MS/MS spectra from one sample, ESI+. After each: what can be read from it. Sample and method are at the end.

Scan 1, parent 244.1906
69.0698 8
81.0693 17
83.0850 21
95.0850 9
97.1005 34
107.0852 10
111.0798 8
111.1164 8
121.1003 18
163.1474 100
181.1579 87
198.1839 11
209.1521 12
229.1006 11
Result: Ion formula C13H26NO3+; adduct and structure open. Confidence 1.00. It comes off at 648 s.
Annotated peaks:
  69.0698 = C5H9+ (C8H17NO3 lost)
  81.0693 = C6H9+ (C7H17NO3 lost)
  83.0850 = C6H11+ (C7H15NO3 lost)
  95.0850 = C7H11+ (C6H15NO3 lost)
  97.1005 = C7H13+ (C6H13NO3 lost)
  107.0852 = C8H11+ (C5H15NO3 lost)
  111.0798 = C7H11O+ (C6H15NO2 lost)
  111.1164 = C8H15+ (C5H11NO3 lost)
  121.1003 = C9H13+ (C4H13NO3 lost)
  163.1474 = C12H19+ (CH7NO3 lost)
  181.1579 = C12H21O+ (CH5NO2 lost)
  198.1839 = C12H24NO+ (CH2O2 lost)
  209.1521 = C13H21O2+ (H2O + NH3 lost)

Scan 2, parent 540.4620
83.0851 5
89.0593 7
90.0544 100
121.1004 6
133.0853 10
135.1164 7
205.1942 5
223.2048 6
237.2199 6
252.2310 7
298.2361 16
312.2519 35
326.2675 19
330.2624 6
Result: Ion formula C32H62NO5+; adduct and structure open. Confidence 1.00. It comes off at 769 s.
Annotated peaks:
  83.0851 = C6H11+
  90.0544 = C3H8NO2+
  121.1004 = C9H13+
  135.1164 = C10H15+
  205.1942 = C15H25+
  223.2048 = C15H27O+
  237.2199 = C16H29O+
  252.2310 = C16H30NO+
  298.2361 = C17H32NO3+
  312.2519 = C18H34NO3+
  326.2675 = C19H36NO3+
  330.2624 = C18H36NO4+

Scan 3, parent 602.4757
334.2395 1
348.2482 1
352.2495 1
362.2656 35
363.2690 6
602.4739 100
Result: Likely formula C35H65NO5 ([M+Na]+, ion C35H65NNaO5+). Confidence 0.99. It comes off at 811 s.
Structure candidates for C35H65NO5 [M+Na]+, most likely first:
  COC(=O)CNC(=O)CC(CCCCCCCCCCCC(C)C)OC(=O)CCC=CCCCCCCCC(C)C, p=0.13
  2-[9-[(Z)-pentadec-9-enoyl]oxyoctadecanoylamino]acetic acid, CCCCCC=CCCCCCCCC(=O)OC(CCCCCCCCC)CCCCCCCC(=O)NCC(=O)O, p=0.12
  CC(C)CCCCCCCC=CCCC(=O)OC(CCCCCCCCCCCCC(C)C)CC(=O)NCC(=O)O (in silico), p=0.07
  not listed, p=0.68

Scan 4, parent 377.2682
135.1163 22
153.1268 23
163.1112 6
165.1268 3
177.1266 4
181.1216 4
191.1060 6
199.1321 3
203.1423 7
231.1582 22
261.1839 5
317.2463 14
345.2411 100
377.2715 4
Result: Ion formula C23H37O4+; adduct and structure open. Confidence 0.99. It comes off at 644 s.
Annotated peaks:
  135.1163 = C10H15+
  153.1268 = C10H17O+
  163.1112 = C11H15O+
  191.1060 = C12H15O2+ (C11H22O2 lost)
  203.1423 = C14H19O+ (C9H18O3 lost)
  231.1582 = C12H23O4+ (C11H14 lost)
  261.1839 = C17H25O2+ (C6H12O2 lost)
  317.2463 = C21H33O2+ (C2H4O2 lost)
  345.2411 = C22H33O3+ (CH4O lost)

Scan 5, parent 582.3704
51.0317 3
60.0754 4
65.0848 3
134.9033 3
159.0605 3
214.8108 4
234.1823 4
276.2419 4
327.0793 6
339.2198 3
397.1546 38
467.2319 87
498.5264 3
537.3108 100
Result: Unassigned. It comes off at 702 s.

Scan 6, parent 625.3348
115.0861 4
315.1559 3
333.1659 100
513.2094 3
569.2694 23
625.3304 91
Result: Not annotated. It comes off at 616 s.

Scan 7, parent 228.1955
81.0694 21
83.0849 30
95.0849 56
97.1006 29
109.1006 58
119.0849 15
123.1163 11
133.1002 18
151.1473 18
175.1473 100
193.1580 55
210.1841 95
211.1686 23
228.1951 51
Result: Ion formula C13H26NO2+; adduct and structure open. Confidence 1.00. It comes off at 645 s.
Annotated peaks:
  81.0694 = C6H9+ (C7H17NO2 lost)
  83.0849 = C6H11+ (C7H15NO2 lost)
  95.0849 = C7H11+ (C6H15NO2 lost)
  97.1006 = C7H13+ (C6H13NO2 lost)
  109.1006 = C8H13+ (C5H13NO2 lost)
  119.0849 = C9H11+ (C4H15NO2 lost)
  123.1163 = C9H15+ (C4H11NO2 lost)
  133.1002 = C10H13+ (C3H13NO2 lost)
  151.1473 = C11H19+ (C2H7NO2 lost)
  175.1473 = C13H19+ (2 H2O + NH3 lost)
  193.1580 = C13H21O+ (H2O + NH3 lost)
  210.1841 = C13H24NO+ (H2O lost)
  211.1686 = C13H23O2+ (NH3 lost)
  228.1951 = C13H26NO2+ precursor

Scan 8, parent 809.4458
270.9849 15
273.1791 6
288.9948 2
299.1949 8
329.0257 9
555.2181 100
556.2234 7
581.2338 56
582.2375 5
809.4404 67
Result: No confident match or formula. It comes off at 727 s.

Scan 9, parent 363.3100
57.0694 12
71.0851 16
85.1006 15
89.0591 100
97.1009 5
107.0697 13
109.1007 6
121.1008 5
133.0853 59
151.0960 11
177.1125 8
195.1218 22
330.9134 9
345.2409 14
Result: C20H42O5, [M+H]+: 3,6,9,12-Tetraoxatetracosan-1-ol or an isomer (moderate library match). CCCCCCCCCCCCOCCOCCOCCOCCO The spectrum does not place double bonds or branches. It comes off at 611 s.
Annotated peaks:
  57.0694 = C4H9+
  71.0851 = C5H11+
  85.1006 = C6H13+
  97.1009 = C7H13+
  107.0697 = C4H11O3+
  151.0960 = C6H15O4+
  195.1218 = C8H19O5+ (C12H24 lost)

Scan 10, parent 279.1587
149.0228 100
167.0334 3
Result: Likely formula C16H22O4 ([M+H]+, ion C16H23O4+). Confidence 0.86. It comes off at 584 s.
Structure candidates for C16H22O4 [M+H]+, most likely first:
  Dibutyl phthalate, CCCCOC(=O)c1ccccc1C(=O)OCCCC, p=0.30
  Octyl hydrogen phthalate, CCCCCCCCOC(=O)c1ccccc1C(=O)O, p=0.04
  not listed, p=0.66
Annotated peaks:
  149.0228 = C8H5O3+ (C8H18O lost)

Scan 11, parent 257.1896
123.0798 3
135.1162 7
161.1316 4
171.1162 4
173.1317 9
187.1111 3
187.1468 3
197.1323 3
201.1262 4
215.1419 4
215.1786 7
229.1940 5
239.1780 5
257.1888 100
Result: Ion formula C18H25O+; adduct and structure open. Confidence 1.00. It comes off at 593 s.
Annotated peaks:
  123.0798 = C8H11O+ (C10H14 lost)
  135.1162 = C10H15+ (C8H10O lost)
  161.1316 = C12H17+ (C6H8O lost)
  171.1162 = C13H15+ (C5H10O lost)
  173.1317 = C13H17+ (C5H8O lost)
  187.1111 = C13H15O+ (C5H10 lost)
  187.1468 = C14H19+ (C4H6O lost)
  197.1323 = C15H17+ (C3H8O lost)
  201.1262 = C14H17O+ (C4H8 lost)
  215.1419 = C15H19O+ (C3H6 lost)
  215.1786 = C16H23+ (C2H2O lost)
  229.1940 = C17H25+ (CO lost)
  239.1780 = C18H23+ (H2O lost)
  257.1888 = C18H25O+ precursor

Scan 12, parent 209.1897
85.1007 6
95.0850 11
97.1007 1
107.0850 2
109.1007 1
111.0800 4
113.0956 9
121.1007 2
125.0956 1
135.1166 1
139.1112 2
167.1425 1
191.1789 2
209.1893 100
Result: Ion formula C14H25O+; adduct and structure open. Confidence 1.00. It comes off at 593 s.
Annotated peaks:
  85.1007 = C6H13+ (C8H12O lost)
  95.0850 = C7H11+ (C7H14O lost)
  97.1007 = C7H13+ (C7H12O lost)
  107.0850 = C8H11+ (C6H14O lost)
  109.1007 = C8H13+ (C6H12O lost)
  111.0800 = C7H11O+ (C7H14 lost)
  113.0956 = C7H13O+ (C7H12 lost)
  121.1007 = C9H13+ (C5H12O lost)
  125.0956 = C8H13O+ (C6H12 lost)
  135.1166 = C10H15+ (C4H10O lost)
  139.1112 = C9H15O+ (C5H10 lost)
  167.1425 = C11H19O+ (C3H6 lost)
  191.1789 = C14H23+ (H2O lost)
  209.1893 = C14H25O+ precursor

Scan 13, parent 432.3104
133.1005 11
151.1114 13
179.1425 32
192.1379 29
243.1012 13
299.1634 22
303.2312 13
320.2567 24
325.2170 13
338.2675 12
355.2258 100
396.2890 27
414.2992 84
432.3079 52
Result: Ion formula C26H42NO4+; adduct and structure open. Confidence 0.99. It comes off at 634 s.
Annotated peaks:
  133.1005 = C10H13+
  151.1114 = C10H15O+
  179.1425 = C12H19O+
  192.1379 = C12H18NO+
  303.2312 = C20H31O2+ (C6H11NO2 lost)
  320.2567 = C20H34NO2+ (C6H8O2 lost)
  338.2675 = C20H36NO3+ (C6H6O lost)
  355.2258 = C23H31O3+ (C3H11NO lost)
  396.2890 = C26H38NO2+ (2 H2O lost)
  414.2992 = C26H40NO3+ (H2O lost)
  432.3079 = C26H42NO4+ precursor

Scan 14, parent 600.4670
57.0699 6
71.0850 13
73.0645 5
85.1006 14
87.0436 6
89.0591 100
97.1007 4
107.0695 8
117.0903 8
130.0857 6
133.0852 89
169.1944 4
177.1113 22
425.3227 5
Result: Ion formula C30H66NO10+; adduct and structure open. Confidence 1.00. It comes off at 662 s.
Annotated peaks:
  57.0699 = C4H9+
  71.0850 = C5H11+
  73.0645 = C4H9O+
  85.1006 = C6H13+
  87.0436 = C4H7O2+
  89.0591 = C4H9O2+
  97.1007 = C7H13+
  107.0695 = C4H11O3+
  117.0903 = C6H13O2+
  133.0852 = C6H13O3+
  169.1944 = C12H25+
  177.1113 = C8H17O4+

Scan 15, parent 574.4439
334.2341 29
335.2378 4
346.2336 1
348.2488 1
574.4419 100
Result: Likely formula C33H61NO5 ([M+Na]+, ion C33H61NNaO5+). Confidence 0.99. It comes off at 752 s.
Structure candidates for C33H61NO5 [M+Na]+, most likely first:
  CC(C)CCCCCCCC=CCCC(=O)OC(CCCCCCCCCCC(C)C)CC(=O)NCC(=O)O, p=0.24
  2-[8-[(Z)-pentadec-9-enoyl]oxyhexadecanoylamino]acetic acid, CCCCCC=CCCCCCCCC(=O)OC(CCCCCCCC)CCCCCCC(=O)NCC(=O)O, p=0.13
  not listed, p=0.63
Annotated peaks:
  334.2341 = C18H33NNaO3+
  574.4419 = C33H61NNaO5+ precursor

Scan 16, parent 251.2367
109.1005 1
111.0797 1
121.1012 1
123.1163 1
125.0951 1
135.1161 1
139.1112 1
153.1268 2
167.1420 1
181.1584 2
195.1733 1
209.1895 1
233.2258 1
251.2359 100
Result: Likely formula C17H30O ([M+H]+, ion C17H31O+). Confidence 0.90. It comes off at 641 s.
Structure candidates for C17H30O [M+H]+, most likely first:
  5,5-dimethyl-3-nonylcyclohex-2-en-1-one, CCCCCCCCCC1=CC(=O)CC(C)(C)C1, p=0.26
  not listed, p=0.74
Annotated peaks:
  109.1005 = C8H13+ (C9H18O lost)
  111.0797 = C7H11O+ (C10H20 lost)
  121.1012 = C9H13+ (C8H18O lost)
  123.1163 = C9H15+ (C8H16O lost)
  125.0951 = C8H13O+ (C9H18 lost)
  135.1161 = C10H15+ (C7H16O lost)
  139.1112 = C9H15O+ (C8H16 lost)
  153.1268 = C10H17O+ (C7H14 lost)
  167.1420 = C11H19O+ (C6H12 lost)
  181.1584 = C12H21O+ (C5H10 lost)
  195.1733 = C13H23O+ (C4H8 lost)
  209.1895 = C14H25O+ (C3H6 lost)
  233.2258 = C17H29+ (H2O lost)
  251.2359 = C17H31O+ precursor

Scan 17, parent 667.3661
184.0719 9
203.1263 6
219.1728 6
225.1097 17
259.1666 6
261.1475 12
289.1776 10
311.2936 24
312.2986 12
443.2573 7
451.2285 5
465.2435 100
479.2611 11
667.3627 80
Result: Likely formula C33H56O12 ([M+Na]+, ion C33H56NaO12+). Confidence 0.94. It comes off at 616 s.
Structure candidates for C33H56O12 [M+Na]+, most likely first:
  COC(=O)CCCCCCCC(=O)OCC(COC(=O)CCCCCCCC(=O)OC)OC(=O)CCCCCCCC(=O)OC (in silico), p=0.18
  not listed, p=0.82
Annotated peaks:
  203.1263 = C10H19O4+
  219.1728 = C15H23O+
  225.1097 = C10H18NaO4+
  259.1666 = C15H24NaO2+
  261.1475 = C16H21O3+
  289.1776 = C18H25O3+
  311.2936 = C20H39O2+
  465.2435 = C23H38NaO8+
  667.3627 = C33H56NaO12+ precursor

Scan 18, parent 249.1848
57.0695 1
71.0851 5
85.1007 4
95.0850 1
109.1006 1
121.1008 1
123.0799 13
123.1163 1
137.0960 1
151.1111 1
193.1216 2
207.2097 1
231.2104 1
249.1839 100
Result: Ion formula C16H25O2+; adduct and structure open. Confidence 0.99. It comes off at 646 s.
Annotated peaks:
  57.0695 = C4H9+ (C12H16O2 lost)
  71.0851 = C5H11+ (C11H14O2 lost)
  85.1007 = C6H13+ (C10H12O2 lost)
  95.0850 = C7H11+ (C9H14O2 lost)
  109.1006 = C8H13+ (C8H12O2 lost)
  121.1008 = C9H13+ (C7H12O2 lost)
  123.0799 = C8H11O+ (C8H14O lost)
  123.1163 = C9H15+ (C7H10O2 lost)
  137.0960 = C9H13O+ (C7H12O lost)
  151.1111 = C10H15O+ (C6H10O lost)
  193.1216 = C12H17O2+ (C4H8 lost)
  249.1839 = C16H25O2+ precursor

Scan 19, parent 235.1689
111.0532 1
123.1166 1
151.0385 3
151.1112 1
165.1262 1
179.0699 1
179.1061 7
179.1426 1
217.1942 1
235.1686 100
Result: Ion formula C15H23O2+; adduct and structure open. Confidence 0.95. It comes off at 601 s.
Annotated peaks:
  123.1166 = C9H15+ (C6H8O2 lost)
  151.1112 = C10H15O+ (C5H8O lost)
  165.1262 = C11H17O+ (C4H6O lost)
  179.1061 = C11H15O2+ (C4H8 lost)
  179.1426 = C12H19O+ (C3H4O lost)
  235.1686 = C15H23O2+ precursor

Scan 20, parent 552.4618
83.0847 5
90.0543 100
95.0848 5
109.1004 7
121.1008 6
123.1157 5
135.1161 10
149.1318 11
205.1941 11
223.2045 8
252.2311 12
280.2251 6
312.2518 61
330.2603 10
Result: Likely formula C33H61NO5 ([M+H]+, ion C33H62NO5+). Confidence 0.99. It comes off at 755 s.
Structure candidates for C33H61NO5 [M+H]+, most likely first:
  COC(=O)CNC(=O)CC(CCCCCCCCCC(C)C)OC(=O)CCC=CCCCCCCCC(C)C (in silico), p=0.15
  not listed, p=0.85
Annotated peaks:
  83.0847 = C6H11+
  90.0543 = C3H8NO2+
  95.0848 = C7H11+
  109.1004 = C8H13+
  121.1008 = C9H13+
  123.1157 = C9H15+
  135.1161 = C10H15+
  149.1318 = C11H17+
  205.1941 = C15H25+
  223.2045 = C15H27O+
  252.2311 = C16H30NO+
  280.2251 = C17H30NO2+
  312.2518 = C18H34NO3+

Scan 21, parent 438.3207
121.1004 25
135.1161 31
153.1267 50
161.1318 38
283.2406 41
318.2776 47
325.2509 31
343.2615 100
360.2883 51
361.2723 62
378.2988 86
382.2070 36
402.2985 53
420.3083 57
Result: Ion formula C25H44NO5+; adduct and structure open. Confidence 0.99. It comes off at 602 s.
Annotated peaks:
  121.1004 = C9H13+
  135.1161 = C10H15+
  153.1267 = C10H17O+
  161.1318 = C12H17+
  318.2776 = C21H36NO+ (C4H8O4 lost)
  325.2509 = C23H33O+ (C2H11NO4 lost)
  343.2615 = C23H35O2+ (C2H9NO3 lost)
  360.2883 = C23H38NO2+ (C2H6O3 lost)
  361.2723 = C23H37O3+ (C2H7NO2 lost)
  378.2988 = C23H40NO3+ (C2H4O2 lost)
  402.2985 = C25H40NO3+ (2 H2O lost)
  420.3083 = C25H42NO4+ (H2O lost)

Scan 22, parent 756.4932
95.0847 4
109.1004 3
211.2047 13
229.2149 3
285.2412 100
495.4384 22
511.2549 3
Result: Lipid: SQDG 14:0_14:0 (C37H70O12S, [M+NH4]+). It comes off at 725 s.
Annotated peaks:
  95.0847 = C7H11+
  211.2047 = C14H27O+
  285.2412 = C17H33O3+
  495.4384 = C31H59O4+

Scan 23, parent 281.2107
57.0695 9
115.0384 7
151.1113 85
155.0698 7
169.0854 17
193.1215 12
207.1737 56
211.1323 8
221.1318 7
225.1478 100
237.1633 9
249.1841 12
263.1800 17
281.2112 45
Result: Likely formula C17H28O3 ([M+H]+, ion C17H29O3+). Confidence 0.96. It comes off at 585 s.
Annotated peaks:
  57.0695 = C4H9+
  115.0384 = C5H7O3+ (C12H22 lost)
  151.1113 = C10H15O+ (C7H14O2 lost)
  155.0698 = C8H11O3+ (C9H18 lost)
  169.0854 = C9H13O3+ (C8H16 lost)
  193.1215 = C12H17O2+ (C5H12O lost)
  207.1737 = C14H23O+ (C3H6O2 lost)
  211.1323 = C12H19O3+ (C5H10 lost)
  225.1478 = C13H21O3+ (C4H8 lost)
  249.1841 = C16H25O2+ (CH4O lost)
  281.2112 = C17H29O3+ precursor

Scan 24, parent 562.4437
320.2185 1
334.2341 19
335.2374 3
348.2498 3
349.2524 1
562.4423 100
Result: Likely formula C32H61NO5 ([M+Na]+, ion C32H61NNaO5+). Confidence 0.99. It comes off at 761 s.
Structure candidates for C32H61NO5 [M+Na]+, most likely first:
  2-(8-tetradecanoyloxyhexadecanoylamino)acetic acid, CCCCCCCCCCCCCC(=O)OC(CCCCCCCC)CCCCCCC(=O)NCC(=O)O, p=0.14
  CC(C)CCCCCCCCCCC(=O)OC(CCCCCCCCCCC(C)C)CC(=O)NCC(=O)O, p=0.07
  CCCCCCCCCCCCCC(=O)OC(CCCCCCCCCCCCC)CC(=O)NCC(=O)O (in silico), p=0.06
  not listed, p=0.73
Annotated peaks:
  320.2185 = C17H31NNaO3+
  334.2341 = C18H33NNaO3+
  348.2498 = C19H35NNaO3+
  562.4423 = C32H61NNaO5+ precursor

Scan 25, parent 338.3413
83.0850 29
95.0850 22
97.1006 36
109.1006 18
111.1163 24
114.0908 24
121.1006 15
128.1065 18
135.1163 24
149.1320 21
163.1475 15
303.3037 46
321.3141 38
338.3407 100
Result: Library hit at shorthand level: FA 22:1 amide | C22H43NO | [M+H]+. It comes off at 690 s.
Annotated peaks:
  83.0850 = C6H11+
  95.0850 = C7H11+
  97.1006 = C7H13+
  109.1006 = C8H13+
  111.1163 = C8H15+
  114.0908 = C6H12NO+
  121.1006 = C9H13+
  128.1065 = C7H14NO+
  135.1163 = C10H15+
  149.1320 = C11H17+ (C11H27NO lost)
  163.1475 = C12H19+ (C10H25NO lost)
  303.3037 = C22H39+ (H2O + NH3 lost)
  321.3141 = C22H41O+ (NH3 lost)
  338.3407 = C22H44NO+ precursor

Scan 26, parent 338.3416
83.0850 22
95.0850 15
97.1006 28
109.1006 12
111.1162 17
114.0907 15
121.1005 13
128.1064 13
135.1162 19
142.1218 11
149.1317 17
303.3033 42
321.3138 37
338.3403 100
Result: [M+H]+ of FA 22:1 amide, C22H43NO; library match, given at the level the spectrum supports. It comes off at 651 s.
Annotated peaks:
  83.0850 = C6H11+
  95.0850 = C7H11+
  97.1006 = C7H13+
  109.1006 = C8H13+
  111.1162 = C8H15+
  114.0907 = C6H12NO+
  121.1005 = C9H13+
  128.1064 = C7H14NO+
  135.1162 = C10H15+
  142.1218 = C8H16NO+ (C14H28 lost)
  149.1317 = C11H17+ (C11H27NO lost)
  303.3033 = C22H39+ (H2O + NH3 lost)
  321.3138 = C22H41O+ (NH3 lost)
  338.3403 = C22H44NO+ precursor

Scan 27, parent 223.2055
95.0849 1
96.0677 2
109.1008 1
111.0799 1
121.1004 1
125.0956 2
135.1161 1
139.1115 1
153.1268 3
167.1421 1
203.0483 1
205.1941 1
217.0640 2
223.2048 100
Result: Likely formula C15H26O ([M+H]+, ion C15H27O+). Confidence 0.96. It comes off at 618 s.
Annotated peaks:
  95.0849 = C7H11+ (C8H16O lost)
  109.1008 = C8H13+ (C7H14O lost)
  111.0799 = C7H11O+ (C8H16 lost)
  121.1004 = C9H13+ (C6H14O lost)
  125.0956 = C8H13O+ (C7H14 lost)
  135.1161 = C10H15+ (C5H12O lost)
  139.1115 = C9H15O+ (C6H12 lost)
  153.1268 = C10H17O+ (C5H10 lost)
  167.1421 = C11H19O+ (C4H8 lost)
  205.1941 = C15H25+ (H2O lost)
  223.2048 = C15H27O+ precursor

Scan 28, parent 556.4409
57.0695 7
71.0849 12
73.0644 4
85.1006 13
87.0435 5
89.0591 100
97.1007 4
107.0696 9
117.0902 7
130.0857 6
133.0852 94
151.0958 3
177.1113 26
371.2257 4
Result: Ion formula C28H62NO9+; adduct and structure open. Confidence 1.00. It comes off at 661 s.
Annotated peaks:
  57.0695 = C4H9+
  71.0849 = C5H11+
  73.0644 = C4H9O+
  85.1006 = C6H13+
  87.0435 = C4H7O2+
  89.0591 = C4H9O2+
  107.0696 = C4H11O3+
  117.0902 = C6H13O2+
  133.0852 = C6H13O3+
  177.1113 = C8H17O4+
  371.2257 = C16H35O9+ (C12H27N lost)

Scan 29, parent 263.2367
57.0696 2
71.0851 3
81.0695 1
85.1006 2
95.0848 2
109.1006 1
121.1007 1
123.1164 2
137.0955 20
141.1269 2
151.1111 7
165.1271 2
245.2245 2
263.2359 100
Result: Ion formula C18H31O+; adduct and structure open. Confidence 0.98. It comes off at 657 s.
Annotated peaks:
  57.0696 = C4H9+
  71.0851 = C5H11+ (C13H20O lost)
  81.0695 = C6H9+ (C12H22O lost)
  85.1006 = C6H13+ (C12H18O lost)
  95.0848 = C7H11+ (C11H20O lost)
  109.1006 = C8H13+ (C10H18O lost)
  121.1007 = C9H13+ (C9H18O lost)
  123.1164 = C9H15+ (C9H16O lost)
  137.0955 = C9H13O+ (C9H18 lost)
  141.1269 = C9H17O+ (C9H14 lost)
  151.1111 = C10H15O+ (C8H16 lost)
  165.1271 = C11H17O+ (C7H14 lost)
  245.2245 = C18H29+ (H2O lost)
  263.2359 = C18H31O+ precursor

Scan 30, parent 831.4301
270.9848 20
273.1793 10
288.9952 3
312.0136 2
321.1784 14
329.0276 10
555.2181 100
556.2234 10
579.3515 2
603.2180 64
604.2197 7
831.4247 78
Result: No confident match or formula. It comes off at 815 s.

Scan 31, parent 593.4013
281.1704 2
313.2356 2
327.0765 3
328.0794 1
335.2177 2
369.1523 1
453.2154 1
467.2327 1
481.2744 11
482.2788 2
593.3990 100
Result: Likely formula C32H58O8 ([M+Na]+, ion C32H58NaO8+). Confidence 0.95. It comes off at 679 s.
Annotated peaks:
  281.1704 = C14H26NaO4+
  313.2356 = C18H33O4+
  335.2177 = C18H32NaO4+
  481.2744 = C24H42NaO8+ (C8H16 lost)
  593.3990 = C32H58NaO8+ precursor

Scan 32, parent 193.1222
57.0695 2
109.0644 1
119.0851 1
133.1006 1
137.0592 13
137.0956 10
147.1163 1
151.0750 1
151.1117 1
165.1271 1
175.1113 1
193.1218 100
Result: Ion formula C12H17O2+; adduct and structure open. Confidence 1.00. It comes off at 583 s.
Annotated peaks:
  57.0695 = C4H9+ (C8H8O2 lost)
  109.0644 = C7H9O+ (C5H8O lost)
  119.0851 = C9H11+ (C3H6O2 lost)
  133.1006 = C10H13+ (C2H4O2 lost)
  137.0592 = C8H9O2+ (C4H8 lost)
  137.0956 = C9H13O+ (C3H4O lost)
  147.1163 = C11H15+ (CH2O2 lost)
  151.1117 = C10H15O+ (C2H2O lost)
  165.1271 = C11H17O+ (CO lost)
  175.1113 = C12H15O+ (H2O lost)
  193.1218 = C12H17O2+ precursor

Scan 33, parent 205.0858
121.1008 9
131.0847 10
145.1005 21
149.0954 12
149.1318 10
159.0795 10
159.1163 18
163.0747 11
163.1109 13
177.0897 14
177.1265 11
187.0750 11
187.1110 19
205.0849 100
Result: Ion formula C12H13O3+; adduct and structure open. Confidence 0.99. It comes off at 583 s.
Annotated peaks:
  121.1008 = C9H13+ (C3O3 lost)
  131.0847 = C10H11+ (C2H2O3 lost)
  149.0954 = C10H13O+ (C2O2 lost)
  159.0795 = C11H11O+ (CH2O2 lost)
  163.0747 = C10H11O2+ (C2H2O lost)
  177.0897 = C11H13O2+ (CO lost)
  187.0750 = C12H11O2+ (H2O lost)
  205.0849 = C12H13O3+ precursor

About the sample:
Source given for the study: environmental samples
Acquired on: LTQ Orbitrap Elite
Study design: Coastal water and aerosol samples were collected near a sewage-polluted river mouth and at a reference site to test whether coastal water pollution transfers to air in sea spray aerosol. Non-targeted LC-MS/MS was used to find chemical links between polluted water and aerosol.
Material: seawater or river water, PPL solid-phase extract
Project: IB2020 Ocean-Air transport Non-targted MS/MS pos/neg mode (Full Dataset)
